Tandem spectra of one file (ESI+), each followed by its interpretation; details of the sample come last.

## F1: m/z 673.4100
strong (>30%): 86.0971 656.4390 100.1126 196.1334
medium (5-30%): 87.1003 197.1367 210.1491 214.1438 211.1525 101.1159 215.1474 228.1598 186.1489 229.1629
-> Unassigned. Eluted at 5.2 min.

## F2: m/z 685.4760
strong (>30%): 685.4760 [C35H65N4O9+ (precursor)] 100.1127 [C6H14N+] 86.0972 [C5H12N+] 210.1492 [C12H20NO2+] 196.1336 [C11H18NO2+] 668.4487 [C35H62N3O9+ loss of NH3]
medium (5-30%): 228.1599 [C12H22NO3+] 214.1440 [C11H20NO3+] 200.1646 [C11H22NO2+] 186.1492 [C10H20NO2+] 314.1964 328.2124 [C17H30NO5+] 441.2976 [C23H41N2O6+]
weak (<5%): 654.4285
-> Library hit: CCC(C)C1C(=O)OC(C(C)C)C(=O)N(C)C(C(C)C)C(=O)OC(C(C)C)C(=O)N(C)C(C(C)C)C(=O)OC(CC(C)C)C(=O)N1C; C35H61N3O9; [M+NH4]+. The spectrum does not separate it from Enniatin A1 (CCC(C)C1C(=O)OC(C(C)C)C(=O)N(C)C(C(C)CC)C(=O)OC(C(C)C)C(=O)N(C)C(C(C)C)C(=O)OC(C(C)C)C(=O)N1C). Eluted at 5.2 min.

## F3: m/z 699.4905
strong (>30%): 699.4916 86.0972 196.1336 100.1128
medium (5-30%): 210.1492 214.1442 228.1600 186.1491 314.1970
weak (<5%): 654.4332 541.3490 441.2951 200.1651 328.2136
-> Unknown. Eluted at 5.2 min.

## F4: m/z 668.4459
strong (>30%): 100.1126 [C6H14N+] 668.4482 [C35H62N3O9+ (precursor)] 210.1490 [C12H20NO2+]
medium (5-30%): 228.1595 [C12H22NO3+] 86.0971 [C5H12N+] 200.1647 [C11H22NO2+] 196.1334 [C11H18NO2+] 328.2123 [C17H30NO5+] 126.0551 186.1490 [C10H20NO2+] 214.1437 [C11H20NO3+]
weak (<5%): 58.0660 168.1017 126.0918
-> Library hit: Enniatin A1; C35H61N3O9; [M+H]+; CCC(C)C1C(=O)OC(C(C)C)C(=O)N(C)C(C(C)CC)C(=O)OC(C(C)C)C(=O)N(C)C(C(C)C)C(=O)OC(C(C)C)C(=O)N1C. Alternative with the same formula: CCC(C)C1C(=O)OC(C(C)C)C(=O)N(C)C(C(C)C)C(=O)OC(C(C)C)C(=O)N(C)C(C(C)C)C(=O)OC(CC(C)C)C(=O)N1C. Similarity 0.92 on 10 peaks. May be an in-source fragment of F2. Eluted at 5.2 min.

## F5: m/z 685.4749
strong (>30%): 100.1127 [C6H14N+] 210.1492 [C12H20NO2+] 668.4489 [C35H62N3O9+ loss of NH3] 86.0972 [C5H12N+] 685.4753 [C35H65N4O9+ (precursor)] 196.1336 [C11H18NO2+] 228.1597 [C12H22NO3+]
medium (5-30%): 214.1442 [C11H20NO3+] 200.1649 [C11H22NO2+] 328.2126 [C17H30NO5+] 126.0552 186.1497 [C10H20NO2+]
weak (<5%): 441.2975 [C23H41N2O6+] 455.3126 [C24H43N2O6+]
-> Level 2: Enniatin A1 | C35H61N3O9 | [M+NH4]+ | C(C)(C)C1OC(=O)C(C(C)C)N(C)C(=O)C(C(C)C)OC(=O)C(C(C)CC)N(C)C(=O)C(C(C)C)OC(=O)C(C(C)CC)N(C)C1=O The spectrum does not separate it from CCC(C)C1C(=O)OC(C(C)C)C(=O)N(C)C(C(C)C)C(=O)OC(C(C)C)C(=O)N(C)C(C(C)C)C(=O)OC(CC(C)C)C(=O)N1C. (Organic acids and derivatives / Peptidomimetics). Eluted at 5.3 min.

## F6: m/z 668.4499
strong (>30%): 100.1127 [C6H14N+] 668.4485 [C35H62N3O9+ (precursor)] 210.1491 [C12H20NO2+] 86.0972 [C5H12N+] 196.1336 [C11H18NO2+]
medium (5-30%): 228.1595 [C12H22NO3+] 200.1647 [C11H22NO2+] 214.1441 [C11H20NO3+] 328.2119 [C17H30NO5+] 186.1491 [C10H20NO2+]
weak (<5%): 314.1966 [C16H28NO5+] 126.0555 166.0865 [C9H12NO2+] 58.0660 [C3H8N+]
-> Level 2: C35H61N3O9 | [M+H]+ | CCC(C)C1C(=O)OC(C(C)C)C(=O)N(C)C(C(C)C)C(=O)OC(C(C)C)C(=O)N(C)C(C(C)C)C(=O)OC(CC(C)C)C(=O)N1C Ambiguous: Enniatin A1 (CCC(C)C1C(=O)OC(C(C)C)C(=O)N(C)C(C(C)CC)C(=O)OC(C(C)C)C(=O)N(C)C(C(C)C)C(=O)OC(C(C)C)C(=O)N1C) fits too. Possibly an in-source product of F5. Eluted at 5.3 min.

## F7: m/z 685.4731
strong (>30%): 100.1127 [C6H14N+] 210.1492 [C12H20NO2+] 86.0972 [C5H12N+] 228.1599 [C12H22NO3+] 668.4487 [C35H62N3O9+ loss of NH3] 196.1336 [C11H18NO2+]
medium (5-30%): 685.4754 [C35H65N4O9+ (precursor)] 214.1441 [C11H20NO3+] 200.1649 [C11H22NO2+] 328.2124 [C17H30NO5+] 314.1967 [C16H28NO5+] 186.1492 [C10H20NO2+] 166.0865 [C9H12NO2+]
weak (<5%): 441.2974 [C23H41N2O6+]
-> Neutral formula C35H61N3O9 ([M+NH4]+); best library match Enniatin A1, SMILES CCC(C)C1C(=O)OC(C(C)C)C(=O)N(C)C(C(C)CC)C(=O)OC(C(C)C)C(=O)N(C)C(C(C)C)C(=O)OC(C(C)C)C(=O)N1C. Ambiguous: CCC(C)C1C(=O)OC(C(C)C)C(=O)N(C)C(C(C)C)C(=O)OC(C(C)C)C(=O)N(C)C(C(C)C)C(=O)OC(CC(C)C)C(=O)N1C fits too. Eluted at 5.3 min.

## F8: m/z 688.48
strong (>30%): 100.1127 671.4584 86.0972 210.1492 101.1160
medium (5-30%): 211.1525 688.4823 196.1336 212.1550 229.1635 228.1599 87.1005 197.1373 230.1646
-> Unknown. Eluted at 5.3 min.

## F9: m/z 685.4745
strong (>30%): 100.1127 [C6H14N+] 86.0972 [C5H12N+] 668.4489 [C35H62N3O9+ loss of NH3] 210.1492 [C12H20NO2+] 685.4752 [C35H65N4O9+ (precursor)]
medium (5-30%): 196.1336 [C11H18NO2+] 228.1598 [C12H22NO3+] 214.1444 [C11H20NO3+] 200.1649 [C11H22NO2+] 328.2127 [C17H30NO5+] 186.1491 [C10H20NO2+]
weak (<5%): 314.1958 166.0870 [C9H12NO2+] 69.0707 [C5H9+]
-> Level 2: C35H61N3O9 | [M+NH4]+ | CCC(C)C1C(=O)OC(C(C)C)C(=O)N(C)C(C(C)C)C(=O)OC(C(C)C)C(=O)N(C)C(C(C)C)C(=O)OC(CC(C)C)C(=O)N1C Stereochemistry is not determined. Eluted at 5.3 min.

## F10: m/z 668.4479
strong (>30%): 100.1128 [C6H14N+] 210.1494 [C12H20NO2+] 668.4498 [C35H62N3O9+ (precursor)] 86.0973 [C5H12N+] 228.1600 [C12H22NO3+] 196.1338 [C11H18NO2+]
medium (5-30%): 214.1444 [C11H20NO3+] 200.1649 [C11H22NO2+] 328.2127 [C17H30NO5+] 314.1968 [C16H28NO5+] 186.1496 [C10H20NO2+] 166.0866 [C9H12NO2+]
weak (<5%): 441.2990 73.0659 [C4H9O+]
-> Level 2: C35H61N3O9 | [M+H]+ | CCC(C)C1C(=O)OC(C(C)C)C(=O)N(C)C(C(C)C)C(=O)OC(C(C)C)C(=O)N(C)C(C(C)C)C(=O)OC(CC(C)C)C(=O)N1C The isomer Enniatin A1 (CCC(C)C1C(=O)OC(C(C)C)C(=O)N(C)C(C(C)CC)C(=O)OC(C(C)C)C(=O)N(C)C(C(C)C)C(=O)OC(C(C)C)C(=O)N1C) fits about as well. Belongs to Organic acids and derivatives > Peptidomimetics. Co-elutes with F7, which gives this ion as a fragment: possibly formed in the source. Eluted at 5.4 min.

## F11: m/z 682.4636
strong (>30%): 100.1127 [C6H14N+] 210.1492 [C12H20NO2+] 682.4645 [C36H64N3O9+ (precursor)]
medium (5-30%): 228.1597 [C12H22NO3+] 200.1648 [C11H22NO2+] 126.0553 328.2124 [C17H30NO5+] 58.0660 [C3H8N+]
weak (<5%): 168.1021 126.0916 [C7H12NO+] 473.3248
-> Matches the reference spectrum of Enniatin A. Formula C36H63N3O9, ion [M+H]+, structure CCC(C)C1C(=O)OC(C(C)C)C(=O)N(C)C(C(C)CC)C(=O)OC(C(C)C)C(=O)N(C)C(C(C)CC)C(=O)OC(C(C)C)C(=O)N1C. Isomers are not excluded. (Organic acids and derivatives / Peptidomimetics). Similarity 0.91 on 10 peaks. Eluted at 5.4 min.

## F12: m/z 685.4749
strong (>30%): 100.1126 [C6H14N+] 210.1491 [C12H20NO2+] 86.0971 [C5H12N+] 668.4481 [C35H62N3O9+ loss of NH3]
medium (5-30%): 196.1334 [C11H18NO2+] 228.1597 [C12H22NO3+] 685.4741 [C35H65N4O9+ (precursor)] 214.1438 [C11H20NO3+] 200.1646 [C11H22NO2+] 328.2125 [C17H30NO5+] 186.1488 [C10H20NO2+] 314.1972
weak (<5%): 166.0868 [C9H12NO2+] 541.3488 [C28H49N2O8+]
-> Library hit: CCC(C)C1C(=O)OC(C(C)C)C(=O)N(C)C(C(C)C)C(=O)OC(C(C)C)C(=O)N(C)C(C(C)C)C(=O)OC(CC(C)C)C(=O)N1C; C35H61N3O9; [M+NH4]+. Ambiguous: Enniatin A1 (CCC(C)C1C(=O)OC(C(C)C)C(=O)N(C)C(C(C)CC)C(=O)OC(C(C)C)C(=O)N(C)C(C(C)C)C(=O)OC(C(C)C)C(=O)N1C) fits too. Eluted at 5.4 min.

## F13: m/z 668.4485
strong (>30%): 668.4488 [C35H62N3O9+ (precursor)] 100.1127 [C6H14N+] 210.1491 [C12H20NO2+] 86.0972 [C5H12N+]
medium (5-30%): 228.1598 [C12H22NO3+] 196.1334 [C11H18NO2+] 200.1651 [C11H22NO2+] 214.1439 [C11H20NO3+] 328.2125 [C17H30NO5+] 314.1961 [C16H28NO5+] 186.1491 [C10H20NO2+] 166.0861 [C9H12NO2+]
weak (<5%): 69.0708 [C5H9+] 441.2985
-> [M+H]+ of C35H61N3O9; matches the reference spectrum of CCC(C)C1C(=O)OC(C(C)C)C(=O)N(C)C(C(C)C)C(=O)OC(C(C)C)C(=O)N(C)C(C(C)C)C(=O)OC(CC(C)C)C(=O)N1C. Alternative with the same formula: Enniatin A1 (CCC(C)C1C(=O)OC(C(C)C)C(=O)N(C)C(C(C)CC)C(=O)OC(C(C)C)C(=O)N(C)C(C(C)C)C(=O)OC(C(C)C)C(=O)N1C). Belongs to Organic acids and derivatives > Peptidomimetics. Possibly an in-source product of F9. Eluted at 5.4 min.

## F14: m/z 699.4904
strong (>30%): 100.1126 [C6H14N+] 210.1490 [C12H20NO2+] 682.4638 [C36H64N3O9+ loss of NH3] 699.4907 [C36H67N4O9+ (precursor)]
medium (5-30%): 228.1595 [C12H22NO3+] 200.1647 [C11H22NO2+] 328.2119 126.0553
weak (<5%): 168.1019 58.0660 455.3126 555.3663 [C29H51N2O8+] 166.0867 [C9H12NO2+]
-> Neutral formula C36H63N3O9 ([M+NH4]+); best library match Enniatin A, SMILES CCC(C)C1C(=O)OC(C(C)C)C(=O)N(C)C(C(C)CC)C(=O)OC(C(C)C)C(=O)N(C)C(C(C)CC)C(=O)OC(C(C)C)C(=O)N1C. Regioisomers cannot be ruled out by MS2. Class: Peptidomimetics. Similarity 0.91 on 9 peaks. Eluted at 5.4 min.

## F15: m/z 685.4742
strong (>30%): 100.1127 [C6H14N+] 668.4489 [C35H62N3O9+ loss of NH3] 210.1491 [C12H20NO2+] 685.4758 [C35H65N4O9+ (precursor)] 86.0972 [C5H12N+] 228.1597 [C12H22NO3+]
medium (5-30%): 196.1336 [C11H18NO2+] 214.1438 [C11H20NO3+] 200.1649 [C11H22NO2+] 328.2122 [C17H30NO5+] 314.1966 186.1488 [C10H20NO2+] 166.0864 [C9H12NO2+]
weak (<5%): 441.2978 [C23H41N2O6+]
-> Level 2: C35H61N3O9 | [M+NH4]+ | CCC(C)C1C(=O)OC(C(C)C)C(=O)N(C)C(C(C)C)C(=O)OC(C(C)C)C(=O)N(C)C(C(C)C)C(=O)OC(CC(C)C)C(=O)N1C Could also be Enniatin A1 (CCC(C)C1C(=O)OC(C(C)C)C(=O)N(C)C(C(C)CC)C(=O)OC(C(C)C)C(=O)N(C)C(C(C)C)C(=O)OC(C(C)C)C(=O)N1C). Class: Organic acids and derivatives > Peptidomimetics. Eluted at 5.4 min.

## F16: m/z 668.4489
strong (>30%): 668.4492 [C35H62N3O9+ (precursor)] 100.1128 [C6H14N+] 210.1493 [C12H20NO2+] 86.0972 [C5H12N+]
medium (5-30%): 228.1599 [C12H22NO3+] 196.1336 [C11H18NO2+] 200.1649 [C11H22NO2+] 214.1442 [C11H20NO3+] 328.2124 [C17H30NO5+] 186.1492 [C10H20NO2+] 314.1972 [C16H28NO5+]
weak (<5%): 166.0867 [C9H12NO2+] 69.0709 [C5H9+] 441.2984
-> Level 2: C35H61N3O9 | [M+H]+ | CCC(C)C1C(=O)OC(C(C)C)C(=O)N(C)C(C(C)C)C(=O)OC(C(C)C)C(=O)N(C)C(C(C)C)C(=O)OC(CC(C)C)C(=O)N1C Ambiguous: Enniatin A1 (CCC(C)C1C(=O)OC(C(C)C)C(=O)N(C)C(C(C)CC)C(=O)OC(C(C)C)C(=O)N(C)C(C(C)C)C(=O)OC(C(C)C)C(=O)N1C) fits too. Compound class: Organic acids and derivatives / Peptidomimetics. Possibly an in-source product of F12. Eluted at 5.4 min.

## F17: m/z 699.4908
strong (>30%): 100.1128 [C6H14N+] 210.1493 [C12H20NO2+] 682.4650 [C36H64N3O9+ loss of NH3] 699.4917 [C36H67N4O9+ (precursor)] 228.1599 [C12H22NO3+]
medium (5-30%): 200.1649 [C11H22NO2+] 328.2124 [C17H30NO5+]
weak (<5%): 455.3125 [C24H43N2O6+] 555.3636 [C29H51N2O8+] 126.0554 166.0863 [C9H12NO2+] 69.0708 [C5H9+] 428.2657 [C22H38NO7+]
-> Putatively Enniatin A (C36H63N3O9, [M+NH4]+): CCC(C)C1C(=O)OC(C(C)C)C(=O)N(C)C(C(C)CC)C(=O)OC(C(C)C)C(=O)N(C)C(C(C)CC)C(=O)OC(C(C)C)C(=O)N1C Isomers are not excluded. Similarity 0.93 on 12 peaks. Eluted at 5.4 min.

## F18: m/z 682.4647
strong (>30%): 100.1126 [C6H14N+] 210.1490 [C12H20NO2+] 682.4641 [C36H64N3O9+ (precursor)]
medium (5-30%): 228.1596 [C12H22NO3+] 200.1647 [C11H22NO2+] 328.2119 [C17H30NO5+]
weak (<5%): 166.0862 [C9H12NO2+] 69.0707 [C5H9+] 126.0552 58.0660 [C3H8N+] 98.0971 [C6H12N+]
-> Enniatin A, C36H63N3O9, [M+H]+, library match (level 2). SMILES CCC(C)C1C(=O)OC(C(C)C)C(=O)N(C)C(C(C)CC)C(=O)OC(C(C)C)C(=O)N(C)C(C(C)CC)C(=O)OC(C(C)C)C(=O)N1C Isomers are not excluded. Co-elutes with F14, which gives this ion as a fragment: possibly formed in the source. Eluted at 5.4 min.

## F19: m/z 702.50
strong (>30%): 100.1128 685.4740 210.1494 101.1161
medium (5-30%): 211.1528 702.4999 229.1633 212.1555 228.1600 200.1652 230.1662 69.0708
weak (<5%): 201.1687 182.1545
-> Unassigned. Eluted at 5.5 min.

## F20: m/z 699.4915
strong (>30%): 100.1128 [C6H14N+] 210.1493 [C12H20NO2+] 682.4650 [C36H64N3O9+ loss of NH3]
medium (5-30%): 699.4915 [C36H67N4O9+ (precursor)] 228.1599 [C12H22NO3+] 200.1649 [C11H22NO2+] 328.2123
weak (<5%): 166.0864 [C9H12NO2+] 69.0707 [C5H9+] 455.3109 555.3646 [C29H51N2O8+] 98.0972 [C6H12N+]
-> C36H63N3O9, seen as [M+NH4]+. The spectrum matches Enniatin A, CCC(C)C1C(=O)OC(C(C)C)C(=O)N(C)C(C(C)CC)C(=O)OC(C(C)C)C(=O)N(C)C(C(C)CC)C(=O)OC(C(C)C)C(=O)N1C (MSI level 2). Isomers are not excluded. Compound class: Organic acids and derivatives > Peptidomimetics. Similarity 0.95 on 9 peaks. Eluted at 5.5 min.

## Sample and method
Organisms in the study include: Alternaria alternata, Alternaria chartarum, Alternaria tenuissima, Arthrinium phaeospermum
Acquired on: Q Exactive Plus
Preparation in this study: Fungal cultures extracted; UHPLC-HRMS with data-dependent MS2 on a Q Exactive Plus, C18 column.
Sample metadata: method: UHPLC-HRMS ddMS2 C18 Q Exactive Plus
Title: environmental fungi dataset 01
